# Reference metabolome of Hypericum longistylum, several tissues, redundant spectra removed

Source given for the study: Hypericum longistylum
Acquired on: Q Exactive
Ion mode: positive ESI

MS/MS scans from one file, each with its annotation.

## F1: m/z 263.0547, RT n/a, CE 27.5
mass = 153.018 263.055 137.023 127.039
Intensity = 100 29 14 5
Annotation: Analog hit: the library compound | O=C1c2cc(O)cc(O)c2OCC1c1ccc(O)c(O)c1 | [M+H]+ | delta -26.0157 | -C2H2. That gives C13H10O6 ([M+H]+). The formula is firmer than the structure.
Peaks: 137.023 C7H5O3+ loss of C6H6O3; 153.018 C7H5O4+ loss of C6H6O2; 263.055 precursor

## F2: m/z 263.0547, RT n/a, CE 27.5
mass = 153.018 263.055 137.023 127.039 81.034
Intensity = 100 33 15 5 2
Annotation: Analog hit: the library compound | O=C1c2cc(O)cc(O)c2OCC1c1ccc(O)c(O)c1 | [M+H]+ | delta -26.0157 | -C2H2. That gives C13H10O6 ([M+H]+). Treat the relationship as a lead only.
Peaks: 81.034 C5H5O+ loss of C8H6O5; 137.023 C7H5O3+ loss of C6H6O3; 153.018 C7H5O4+ loss of C6H6O2; 263.055 precursor

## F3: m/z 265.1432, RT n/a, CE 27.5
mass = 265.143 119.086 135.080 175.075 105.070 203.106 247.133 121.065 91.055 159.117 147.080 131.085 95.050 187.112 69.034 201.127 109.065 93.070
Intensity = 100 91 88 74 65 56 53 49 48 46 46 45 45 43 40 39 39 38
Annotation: Composition C15H21O4+; not identified further. Estimated probability 1.00.
Peaks: 69.034 C4H5O+ loss of C11H16O3; 91.055 C7H7+ loss of C8H14O4; 93.070 C7H9+ loss of C8H12O4; 95.050 C6H7O+ loss of C9H14O3; 105.070 C8H9+ loss of C7H12O4; 109.065 C7H9O+ loss of C8H12O3; 119.086 C9H11+ loss of C6H10O4; 121.065 C8H9O+ loss of C7H12O3; 131.085 C10H11+ loss of C5H10O4; 135.080 C9H11O+ loss of C6H10O3; 147.080 C10H11O+ loss of C5H10O3; 159.117 C12H15+ loss of C3H6O4; 175.075 C11H11O2+ loss of C4H10O2; 187.112 C13H15O+ loss of C2H6O3; 201.127 C14H17O+ loss of CH2O2 + H2O; 203.106 C13H15O2+ loss of C2H6O2; 247.133 C15H19O3+ loss of H2O; 265.143 precursor

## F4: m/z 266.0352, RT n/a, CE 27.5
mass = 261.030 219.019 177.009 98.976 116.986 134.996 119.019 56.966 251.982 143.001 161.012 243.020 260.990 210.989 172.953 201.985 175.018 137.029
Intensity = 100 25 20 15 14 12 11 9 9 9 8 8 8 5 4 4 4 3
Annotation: Not annotated.

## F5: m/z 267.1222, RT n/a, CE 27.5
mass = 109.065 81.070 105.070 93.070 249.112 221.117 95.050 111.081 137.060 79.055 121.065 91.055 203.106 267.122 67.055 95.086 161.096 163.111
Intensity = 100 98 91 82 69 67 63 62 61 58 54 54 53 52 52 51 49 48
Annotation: C14H19O5+; most likely C14H18O5 as [M+H]+. No structure assigned. Estimated probability 0.95.
Peaks: 67.055 C5H7+; 79.055 C6H7+ loss of C8H12O5; 81.070 C6H9+ loss of C8H10O5; 91.055 C7H7+ loss of C7H12O5; 93.070 C7H9+ loss of C7H10O5; 95.050 C6H7O+ loss of C8H12O4; 95.086 C7H11+ loss of C7H8O5; 105.070 C8H9+ loss of C6H10O5; 109.065 C7H9O+ loss of C7H10O4; 111.081 C7H11O+ loss of C7H8O4; 121.065 C8H9O+ loss of C6H10O4; 137.060 C8H9O2+ loss of C6H10O3; 161.096 C11H13O+ loss of C3H6O4; 163.111 C11H15O+ loss of C3H4O4; 203.106 C13H15O2+ loss of CH2O2 + H2O; 221.117 C13H17O3+ loss of CH2O2; 249.112 C14H17O4+ loss of H2O; 267.122 precursor

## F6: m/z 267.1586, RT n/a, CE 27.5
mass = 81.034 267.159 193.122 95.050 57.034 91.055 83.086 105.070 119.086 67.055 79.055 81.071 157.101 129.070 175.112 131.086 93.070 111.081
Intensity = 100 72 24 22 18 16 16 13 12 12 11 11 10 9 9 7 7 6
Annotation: Composition C15H23O4+; not identified further. Estimated probability 0.99.
Peaks: 57.034 C3H5O+; 67.055 C5H7+; 79.055 C6H7+ loss of C9H16O4; 81.034 C5H5O+ loss of C10H18O3; 81.071 C6H9+ loss of C9H14O4; 83.086 C6H11+ loss of C9H12O4; 91.055 C7H7+ loss of C8H16O4; 93.070 C7H9+ loss of C8H14O4; 95.050 C6H7O+ loss of C9H16O3; 105.070 C8H9+ loss of C7H14O4; 111.081 C7H11O+ loss of C8H12O3; 119.086 C9H11+ loss of C6H12O4; 129.070 C10H9+ loss of C5H14O4; 131.086 C10H11+ loss of C5H12O4; 157.101 C12H13+ loss of C3H10O4; 175.112 C12H15O+ loss of C3H8O3; 193.122 C12H17O2+ loss of C3H6O2; 267.159 precursor

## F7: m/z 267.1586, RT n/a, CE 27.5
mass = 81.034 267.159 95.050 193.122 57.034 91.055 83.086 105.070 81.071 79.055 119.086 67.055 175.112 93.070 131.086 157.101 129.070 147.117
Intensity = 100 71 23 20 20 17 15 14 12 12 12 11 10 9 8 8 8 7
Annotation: Composition C15H23O4+; not identified further. Estimated probability 0.99.
Peaks: 57.034 C3H5O+; 67.055 C5H7+; 79.055 C6H7+ loss of C9H16O4; 81.034 C5H5O+ loss of C10H18O3; 81.071 C6H9+ loss of C9H14O4; 83.086 C6H11+ loss of C9H12O4; 91.055 C7H7+ loss of C8H16O4; 93.070 C7H9+ loss of C8H14O4; 95.050 C6H7O+ loss of C9H16O3; 105.070 C8H9+ loss of C7H14O4; 119.086 C9H11+ loss of C6H12O4; 129.070 C10H9+ loss of C5H14O4; 131.086 C10H11+ loss of C5H12O4; 147.117 C11H15+ loss of C4H8O4; 157.101 C12H13+ loss of C3H10O4; 175.112 C12H15O+ loss of C3H8O3; 193.122 C12H17O2+ loss of C3H6O2; 267.159 precursor

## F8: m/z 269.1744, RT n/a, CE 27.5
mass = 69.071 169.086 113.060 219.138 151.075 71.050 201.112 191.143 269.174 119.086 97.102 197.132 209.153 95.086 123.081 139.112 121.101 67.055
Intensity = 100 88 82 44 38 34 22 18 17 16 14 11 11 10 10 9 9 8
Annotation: Composition C15H25O4+; not identified further. Estimated probability 0.99.
Peaks: 67.055 C5H7+; 69.071 C5H9+; 71.050 C4H7O+ loss of C11H18O3; 95.086 C7H11+ loss of C8H14O4; 97.102 C7H13+ loss of C8H12O4; 113.060 C6H9O2+ loss of C9H16O2; 119.086 C9H11+ loss of C6H14O4; 121.101 C9H13+ loss of C6H12O4; 123.081 C8H11O+ loss of C7H14O3; 139.112 C9H15O+ loss of C6H10O3; 151.075 C9H11O2+ loss of C6H14O2; 169.086 C9H13O3+ loss of C6H12O; 191.143 C13H19O+ loss of C2H6O3; 197.132 C15H17+ loss of H8O4; 201.112 C10H17O4+ loss of C5H8; 209.153 C13H21O2+ loss of C2H4O2; 219.138 C14H19O2+ loss of CH6O2; 269.174 precursor

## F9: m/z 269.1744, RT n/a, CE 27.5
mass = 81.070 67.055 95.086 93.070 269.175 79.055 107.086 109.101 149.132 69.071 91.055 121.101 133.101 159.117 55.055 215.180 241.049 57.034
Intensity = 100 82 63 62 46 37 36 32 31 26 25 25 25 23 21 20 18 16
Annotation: Composition C15H25O4+; not identified further. Estimated probability 1.00.
Peaks: 55.055 C4H7+; 57.034 C3H5O+; 67.055 C5H7+; 69.071 C5H9+; 79.055 C6H7+ loss of C9H18O4; 81.070 C6H9+ loss of C9H16O4; 91.055 C7H7+ loss of C8H18O4; 93.070 C7H9+ loss of C8H16O4; 95.086 C7H11+ loss of C8H14O4; 107.086 C8H11+ loss of C7H14O4; 109.101 C8H13+ loss of C7H12O4; 121.101 C9H13+ loss of C6H12O4; 133.101 C10H13+ loss of C5H12O4; 149.132 C11H17+ loss of C4H8O4; 159.117 C12H15+ loss of C3H10O4; 269.175 precursor

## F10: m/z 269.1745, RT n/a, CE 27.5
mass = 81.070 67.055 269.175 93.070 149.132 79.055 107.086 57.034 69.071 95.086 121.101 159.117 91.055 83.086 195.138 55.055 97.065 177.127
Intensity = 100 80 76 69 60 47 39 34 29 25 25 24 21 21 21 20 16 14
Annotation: Composition C15H25O4+; not identified further. Estimated probability 1.00.
Peaks: 55.055 C4H7+; 57.034 C3H5O+; 67.055 C5H7+; 69.071 C5H9+; 79.055 C6H7+ loss of C9H18O4; 81.070 C6H9+ loss of C9H16O4; 83.086 C6H11+ loss of C9H14O4; 91.055 C7H7+ loss of C8H18O4; 93.070 C7H9+ loss of C8H16O4; 95.086 C7H11+ loss of C8H14O4; 97.065 C6H9O+ loss of C9H16O3; 107.086 C8H11+ loss of C7H14O4; 121.101 C9H13+ loss of C6H12O4; 149.132 C11H17+ loss of C4H8O4; 159.117 C12H15+ loss of C3H10O4; 177.127 C12H17O+ loss of C3H8O3; 195.138 C12H19O2+ loss of C3H6O2; 269.175 precursor

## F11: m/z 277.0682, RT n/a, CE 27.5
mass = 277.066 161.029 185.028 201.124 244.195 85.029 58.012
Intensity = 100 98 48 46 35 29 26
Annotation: Unassigned.

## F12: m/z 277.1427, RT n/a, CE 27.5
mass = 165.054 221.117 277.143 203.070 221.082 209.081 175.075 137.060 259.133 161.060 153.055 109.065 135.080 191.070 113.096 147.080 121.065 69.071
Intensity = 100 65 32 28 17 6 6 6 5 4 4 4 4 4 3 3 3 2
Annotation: Composition C16H21O4+; not identified further. Estimated probability 0.96.
Peaks: 137.060 C8H9O2+ loss of C8H12O2; 161.060 C10H9O2+ loss of C6H12O2; 165.054 C9H9O3+ loss of C7H12O; 175.075 C11H11O2+ loss of C5H10O2; 203.070 C12H11O3+ loss of C4H10O; 209.081 C11H13O4+ loss of C5H8; 221.117 C13H17O3+ loss of C3H4O; 259.133 C16H19O3+ loss of H2O; 277.143 precursor

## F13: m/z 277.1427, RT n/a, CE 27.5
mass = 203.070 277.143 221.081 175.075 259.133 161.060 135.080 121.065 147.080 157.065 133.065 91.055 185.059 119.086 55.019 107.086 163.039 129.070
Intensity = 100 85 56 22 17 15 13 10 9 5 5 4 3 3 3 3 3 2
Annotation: Composition C16H21O4+; not identified further. Estimated probability 1.00.
Peaks: 121.065 C8H9O+ loss of C8H12O3; 133.065 C9H9O+ loss of C7H12O3; 135.080 C9H11O+ loss of C7H10O3; 147.080 C10H11O+ loss of C6H10O3; 157.065 C11H9O+ loss of C5H12O3; 161.060 C10H9O2+ loss of C6H12O2; 175.075 C11H11O2+ loss of C5H10O2; 203.070 C12H11O3+ loss of C4H10O; 221.081 C12H13O4+ loss of C4H8; 259.133 C16H19O3+ loss of H2O; 277.143 precursor

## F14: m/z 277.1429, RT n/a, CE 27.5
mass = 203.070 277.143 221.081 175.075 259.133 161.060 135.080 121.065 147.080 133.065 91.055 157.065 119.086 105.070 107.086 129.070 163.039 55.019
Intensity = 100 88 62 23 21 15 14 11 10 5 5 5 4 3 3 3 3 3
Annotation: Composition C16H21O4+; not identified further. Estimated probability 1.00.
Peaks: 91.055 C7H7+ loss of C9H14O4; 121.065 C8H9O+ loss of C8H12O3; 133.065 C9H9O+ loss of C7H12O3; 135.080 C9H11O+ loss of C7H10O3; 147.080 C10H11O+ loss of C6H10O3; 157.065 C11H9O+ loss of C5H12O3; 161.060 C10H9O2+ loss of C6H12O2; 175.075 C11H11O2+ loss of C5H10O2; 203.070 C12H11O3+ loss of C4H10O; 221.081 C12H13O4+ loss of C4H8; 259.133 C16H19O3+ loss of H2O; 277.143 precursor

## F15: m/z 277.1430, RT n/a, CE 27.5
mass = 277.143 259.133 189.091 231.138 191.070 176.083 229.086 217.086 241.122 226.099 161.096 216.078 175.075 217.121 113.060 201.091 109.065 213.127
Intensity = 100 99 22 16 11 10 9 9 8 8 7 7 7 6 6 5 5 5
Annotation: Composition C16H21O4+; not identified further. Estimated probability 1.00.
Peaks: 109.065 C7H9O+ loss of C9H12O3; 113.060 C6H9O2+ loss of C10H12O2; 161.096 C11H13O+ loss of C5H8O3; 175.075 C11H11O2+ loss of C5H10O2; 189.091 C12H13O2+ loss of C4H8O2; 191.070 C11H11O3+ loss of C5H10O; 201.091 C13H13O2+ loss of C3H8O2; 213.127 C15H17O+ loss of CH2O2 + H2O; 217.086 C13H13O3+ loss of C3H8O; 229.086 C14H13O3+ loss of C2H8O; 231.138 C15H19O2+ loss of CH2O2; 241.122 C16H17O2+ loss of 2 H2O; 259.133 C16H19O3+ loss of H2O; 277.143 precursor
Chance of each structure for C16H20O4 [M+H]+: Cc1c(O)c2c(c(C(=O)C(C)C)c1O)OC(C)(C)C=C2 7%; CC1=C2CC3(C)C(=CC(O)C(O)C3C)C(C)=C2OC1=O 5%; something else 88%

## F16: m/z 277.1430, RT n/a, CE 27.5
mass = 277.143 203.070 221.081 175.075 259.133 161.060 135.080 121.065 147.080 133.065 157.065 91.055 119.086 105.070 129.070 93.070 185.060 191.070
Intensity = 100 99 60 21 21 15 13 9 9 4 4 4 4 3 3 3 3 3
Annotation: Composition C16H21O4+; not identified further. Estimated probability 1.00.
Peaks: 91.055 C7H7+ loss of C9H14O4; 121.065 C8H9O+ loss of C8H12O3; 133.065 C9H9O+ loss of C7H12O3; 135.080 C9H11O+ loss of C7H10O3; 147.080 C10H11O+ loss of C6H10O3; 157.065 C11H9O+ loss of C5H12O3; 161.060 C10H9O2+ loss of C6H12O2; 175.075 C11H11O2+ loss of C5H10O2; 203.070 C12H11O3+ loss of C4H10O; 221.081 C12H13O4+ loss of C4H8; 259.133 C16H19O3+ loss of H2O; 277.143 precursor

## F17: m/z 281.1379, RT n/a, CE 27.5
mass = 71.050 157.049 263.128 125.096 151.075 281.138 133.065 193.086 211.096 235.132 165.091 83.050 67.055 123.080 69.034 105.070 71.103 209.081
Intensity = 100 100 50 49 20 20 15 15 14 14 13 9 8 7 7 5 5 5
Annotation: C15H21O5+; most likely C15H20O5 as [M+H]+. No structure assigned. Estimated probability 0.94.
Peaks: 67.055 C5H7+; 69.034 C4H5O+; 71.050 C4H7O+; 83.050 C5H7O+ loss of C10H14O4; 105.070 C8H9+ loss of C7H12O5; 123.080 C8H11O+ loss of C7H10O4; 125.096 C8H13O+ loss of C7H8O4; 133.065 C9H9O+ loss of C6H12O4; 151.075 C9H11O2+ loss of C6H10O3; 157.049 C7H9O4+ loss of C8H12O; 165.091 C10H13O2+ loss of C5H8O3; 193.086 C11H13O3+ loss of C4H8O2; 209.081 C11H13O4+ loss of C4H8O; 211.096 C11H15O4+ loss of C4H6O; 235.132 C14H19O3+ loss of CH2O2; 263.128 C15H19O4+ loss of H2O; 281.138 precursor

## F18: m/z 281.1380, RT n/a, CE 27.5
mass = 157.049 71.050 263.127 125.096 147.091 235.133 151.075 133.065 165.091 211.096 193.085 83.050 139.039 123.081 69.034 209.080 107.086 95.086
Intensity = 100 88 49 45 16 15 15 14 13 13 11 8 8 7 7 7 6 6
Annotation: C15H21O5+; most likely C15H20O5 as [M+H]+. No structure assigned. Estimated probability 0.94.
Peaks: 69.034 C4H5O+; 71.050 C4H7O+; 83.050 C5H7O+ loss of C10H14O4; 95.086 C7H11+ loss of C8H10O5; 107.086 C8H11+ loss of C7H10O5; 123.081 C8H11O+ loss of C7H10O4; 125.096 C8H13O+ loss of C7H8O4; 133.065 C9H9O+ loss of C6H12O4; 139.039 C7H7O3+ loss of C8H14O2; 151.075 C9H11O2+ loss of C6H10O3; 157.049 C7H9O4+ loss of C8H12O; 165.091 C10H13O2+ loss of C5H8O3; 193.085 C11H13O3+ loss of C4H8O2; 211.096 C11H15O4+ loss of C4H6O; 235.133 C14H19O3+ loss of CH2O2; 263.127 C15H19O4+ loss of H2O

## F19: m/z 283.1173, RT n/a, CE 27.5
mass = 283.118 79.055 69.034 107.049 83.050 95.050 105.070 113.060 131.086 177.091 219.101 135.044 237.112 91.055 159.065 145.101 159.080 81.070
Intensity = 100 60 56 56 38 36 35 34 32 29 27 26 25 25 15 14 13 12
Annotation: C14H19O6+; most likely C14H18O6 as [M+H]+. No structure assigned. Estimated probability 0.85.
Peaks: 69.034 C4H5O+; 79.055 C6H7+; 81.070 C6H9+; 83.050 C5H7O+; 91.055 C7H7+ loss of C7H12O6; 95.050 C6H7O+ loss of C8H12O5; 105.070 C8H9+ loss of C6H10O6; 107.049 C7H7O+ loss of C7H12O5; 113.060 C6H9O2+ loss of C8H10O4; 131.086 C10H11+ loss of C4H8O6; 135.044 C8H7O2+ loss of C6H12O4; 145.101 C11H13+ loss of C3H6O6; 159.065 C7H11O4+ loss of C7H8O2; 159.080 C11H11O+ loss of C3H8O5; 177.091 C11H13O2+ loss of C3H6O4; 219.101 C13H15O3+ loss of CH2O2 + H2O; 237.112 C13H17O4+ loss of CH2O2; 283.118 precursor

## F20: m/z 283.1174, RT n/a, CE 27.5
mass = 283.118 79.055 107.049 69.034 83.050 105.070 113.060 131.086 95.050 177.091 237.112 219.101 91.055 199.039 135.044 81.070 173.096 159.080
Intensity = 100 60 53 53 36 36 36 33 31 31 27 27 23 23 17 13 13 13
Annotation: C14H19O6+; most likely C14H18O6 as [M+H]+. No structure assigned. Estimated probability 0.85.
Peaks: 69.034 C4H5O+; 79.055 C6H7+; 81.070 C6H9+; 83.050 C5H7O+; 91.055 C7H7+ loss of C7H12O6; 95.050 C6H7O+ loss of C8H12O5; 105.070 C8H9+ loss of C6H10O6; 107.049 C7H7O+ loss of C7H12O5; 113.060 C6H9O2+ loss of C8H10O4; 131.086 C10H11+ loss of C4H8O6; 135.044 C8H7O2+ loss of C6H12O4; 159.080 C11H11O+ loss of C3H8O5; 173.096 C12H13O+ loss of C2H6O5; 177.091 C11H13O2+ loss of C3H6O4; 199.039 C12H7O3+ loss of C2H12O3; 219.101 C13H15O3+ loss of CH2O2 + H2O; 237.112 C13H17O4+ loss of CH2O2; 283.118 precursor

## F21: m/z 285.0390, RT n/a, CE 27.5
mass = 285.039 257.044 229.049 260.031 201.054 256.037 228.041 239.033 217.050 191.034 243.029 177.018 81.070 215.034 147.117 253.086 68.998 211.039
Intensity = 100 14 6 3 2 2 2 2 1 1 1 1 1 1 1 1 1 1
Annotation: C15H9O6+; most likely C15H8O6 as [M+H]+. No structure assigned. Estimated probability 0.83.
Peaks: 68.998 C3HO2+; 177.018 C9H5O4+ loss of C6H4O2; 201.054 C12H9O3+ loss of C3O3; 211.039 C13H7O3+ loss of C2H2O3; 215.034 C12H7O4+ loss of C3H2O2; 228.041 C13H8O4+•; 229.049 C13H9O4+ loss of C2O2; 243.029 C13H7O5+ loss of C2H2O; 256.037 C14H8O5+•; 257.044 C14H9O5+ loss of CO; 260.031 C13H8O6+•; 285.039 precursor

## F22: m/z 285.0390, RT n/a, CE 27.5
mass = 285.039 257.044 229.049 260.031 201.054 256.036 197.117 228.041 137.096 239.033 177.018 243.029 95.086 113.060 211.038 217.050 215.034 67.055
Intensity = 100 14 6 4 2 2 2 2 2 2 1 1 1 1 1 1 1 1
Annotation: C15H9O6+; most likely C15H8O6 as [M+H]+. No structure assigned. Estimated probability 0.83.
Peaks: 177.018 C9H5O4+ loss of C6H4O2; 201.054 C12H9O3+ loss of C3O3; 211.038 C13H7O3+ loss of C2H2O3; 215.034 C12H7O4+ loss of C3H2O2; 228.041 C13H8O4+•; 229.049 C13H9O4+ loss of C2O2; 243.029 C13H7O5+ loss of C2H2O; 256.036 C14H8O5+•; 257.044 C14H9O5+ loss of CO; 260.031 C13H8O6+•; 285.039 precursor

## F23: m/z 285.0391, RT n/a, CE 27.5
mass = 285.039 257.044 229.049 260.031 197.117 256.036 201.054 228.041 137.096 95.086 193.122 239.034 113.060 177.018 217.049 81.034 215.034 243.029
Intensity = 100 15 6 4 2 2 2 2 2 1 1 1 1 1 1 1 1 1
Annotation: C15H9O6+; most likely C15H8O6 as [M+H]+. No structure assigned. Estimated probability 0.83.
Peaks: 177.018 C9H5O4+ loss of C6H4O2; 201.054 C12H9O3+ loss of C3O3; 215.034 C12H7O4+ loss of C3H2O2; 228.041 C13H8O4+•; 229.049 C13H9O4+ loss of C2O2; 243.029 C13H7O5+ loss of C2H2O; 256.036 C14H8O5+•; 257.044 C14H9O5+ loss of CO; 260.031 C13H8O6+•; 285.039 precursor

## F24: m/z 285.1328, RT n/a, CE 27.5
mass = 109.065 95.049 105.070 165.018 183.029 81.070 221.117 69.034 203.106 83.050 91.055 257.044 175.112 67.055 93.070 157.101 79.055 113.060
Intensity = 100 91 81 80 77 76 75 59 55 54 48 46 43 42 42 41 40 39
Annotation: C14H21O6+; most likely C14H20O6 as [M+H]+. No structure assigned. Estimated probability 0.91.
Peaks: 67.055 C5H7+; 69.034 C4H5O+; 79.055 C6H7+; 81.070 C6H9+; 83.050 C5H7O+; 91.055 C7H7+ loss of C7H14O6; 93.070 C7H9+ loss of C7H12O6; 95.049 C6H7O+ loss of C8H14O5; 105.070 C8H9+ loss of C6H12O6; 109.065 C7H9O+ loss of C7H12O5; 113.060 C6H9O2+ loss of C8H12O4; 157.101 C12H13+ loss of C2H8O6; 175.112 C12H15O+ loss of C2H6O5; 183.029 C8H7O5+ loss of C6H14O; 203.106 C13H15O2+ loss of CH6O4; 221.117 C13H17O3+ loss of CH2O2 + H2O

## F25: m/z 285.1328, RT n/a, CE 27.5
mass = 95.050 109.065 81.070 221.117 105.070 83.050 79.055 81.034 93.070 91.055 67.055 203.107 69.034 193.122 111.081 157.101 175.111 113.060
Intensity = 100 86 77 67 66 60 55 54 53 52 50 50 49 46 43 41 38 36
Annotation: C14H21O6+; most likely C14H20O6 as [M+H]+. No structure assigned. Estimated probability 0.91.
Peaks: 67.055 C5H7+; 69.034 C4H5O+; 79.055 C6H7+; 81.034 C5H5O+; 81.070 C6H9+; 83.050 C5H7O+; 91.055 C7H7+ loss of C7H14O6; 93.070 C7H9+ loss of C7H12O6; 95.050 C6H7O+ loss of C8H14O5; 105.070 C8H9+ loss of C6H12O6; 109.065 C7H9O+ loss of C7H12O5; 111.081 C7H11O+ loss of C7H10O5; 113.060 C6H9O2+ loss of C8H12O4; 157.101 C12H13+ loss of C2H8O6; 175.111 C12H15O+ loss of C2H6O5; 193.122 C12H17O2+ loss of C2H4O4; 203.107 C13H15O2+ loss of CH6O4; 221.117 C13H17O3+ loss of CH2O2 + H2O

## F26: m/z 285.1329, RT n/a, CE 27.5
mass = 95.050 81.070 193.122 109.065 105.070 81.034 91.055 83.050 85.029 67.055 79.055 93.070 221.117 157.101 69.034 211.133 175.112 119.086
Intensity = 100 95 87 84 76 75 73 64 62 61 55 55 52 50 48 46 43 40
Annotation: C14H21O6+; most likely C14H20O6 as [M+H]+. No structure assigned. Estimated probability 0.90.
Peaks: 67.055 C5H7+; 69.034 C4H5O+; 79.055 C6H7+; 81.034 C5H5O+; 81.070 C6H9+; 83.050 C5H7O+; 85.029 C4H5O2+; 91.055 C7H7+ loss of C7H14O6; 93.070 C7H9+ loss of C7H12O6; 95.050 C6H7O+ loss of C8H14O5; 105.070 C8H9+ loss of C6H12O6; 109.065 C7H9O+ loss of C7H12O5; 119.086 C9H11+ loss of C5H10O6; 157.101 C12H13+ loss of C2H8O6; 175.112 C12H15O+ loss of C2H6O5; 193.122 C12H17O2+ loss of C2H4O4; 211.133 C12H19O3+ loss of C2H2O3; 221.117 C13H17O3+ loss of CH2O2 + H2O

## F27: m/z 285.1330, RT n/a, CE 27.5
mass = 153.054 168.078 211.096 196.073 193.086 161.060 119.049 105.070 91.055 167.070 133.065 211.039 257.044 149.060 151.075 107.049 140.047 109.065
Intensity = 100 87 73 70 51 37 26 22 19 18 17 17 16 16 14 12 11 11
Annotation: C14H21O6+; most likely C14H20O6 as [M+H]+. No structure assigned. Estimated probability 0.88.
Peaks: 91.055 C7H7+ loss of C7H14O6; 105.070 C8H9+ loss of C6H12O6; 107.049 C7H7O+ loss of C7H14O5; 109.065 C7H9O+ loss of C7H12O5; 119.049 C8H7O+ loss of C6H14O5; 133.065 C9H9O+ loss of C5H12O5; 140.047 C7H8O3+•; 149.060 C9H9O2+ loss of C5H12O4; 151.075 C9H11O2+ loss of C5H10O4; 153.054 C8H9O3+ loss of C6H12O3; 167.070 C9H11O3+ loss of C5H10O3; 168.078 C9H12O3+•; 193.086 C11H13O3+ loss of C3H8O3; 196.073 C10H12O4+•; 211.096 C11H15O4+ loss of C3H6O2

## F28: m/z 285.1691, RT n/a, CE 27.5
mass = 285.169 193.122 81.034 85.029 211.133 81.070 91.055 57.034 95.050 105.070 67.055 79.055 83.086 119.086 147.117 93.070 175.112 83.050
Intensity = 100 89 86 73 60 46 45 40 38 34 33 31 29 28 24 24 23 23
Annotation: C15H25O5+; most likely C15H24O5 as [M+H]+. No structure assigned. Estimated probability 0.73.
Peaks: 57.034 C3H5O+; 67.055 C5H7+; 79.055 C6H7+; 81.034 C5H5O+; 81.070 C6H9+; 83.050 C5H7O+; 83.086 C6H11+; 85.029 C4H5O2+; 91.055 C7H7+ loss of C8H18O5; 93.070 C7H9+ loss of C8H16O5; 95.050 C6H7O+ loss of C9H18O4; 105.070 C8H9+ loss of C7H16O5; 119.086 C9H11+ loss of C6H14O5; 147.117 C11H15+ loss of C4H10O5; 175.112 C12H15O+ loss of C3H10O4; 193.122 C12H17O2+ loss of C3H8O3; 211.133 C12H19O3+ loss of C3H6O2; 285.169 precursor
Chance of each structure for C15H24O5 [M+H]+: O=C(CCCCCCCc1ccco1)OCC(O)CO (in silico) 11%; CCC=CCC1C(=O)CCC1CC(=O)OCC(O)CO 10%; something else 79%

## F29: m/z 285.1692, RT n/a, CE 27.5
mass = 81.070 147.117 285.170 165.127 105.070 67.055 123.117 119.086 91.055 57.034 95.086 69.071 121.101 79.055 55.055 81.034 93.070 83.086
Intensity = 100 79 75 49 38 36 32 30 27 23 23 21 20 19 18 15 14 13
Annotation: Composition C15H25O5+; not identified further. Estimated probability 0.99.
Peaks: 55.055 C4H7+; 57.034 C3H5O+; 67.055 C5H7+; 69.071 C5H9+; 79.055 C6H7+; 81.034 C5H5O+; 81.070 C6H9+; 83.086 C6H11+; 91.055 C7H7+ loss of C8H18O5; 93.070 C7H9+ loss of C8H16O5; 95.086 C7H11+ loss of C8H14O5; 105.070 C8H9+ loss of C7H16O5; 119.086 C9H11+ loss of C6H14O5; 121.101 C9H13+ loss of C6H12O5; 123.117 C9H15+ loss of C6H10O5; 147.117 C11H15+ loss of C4H10O5; 165.127 C11H17O+ loss of C4H8O4; 285.170 precursor
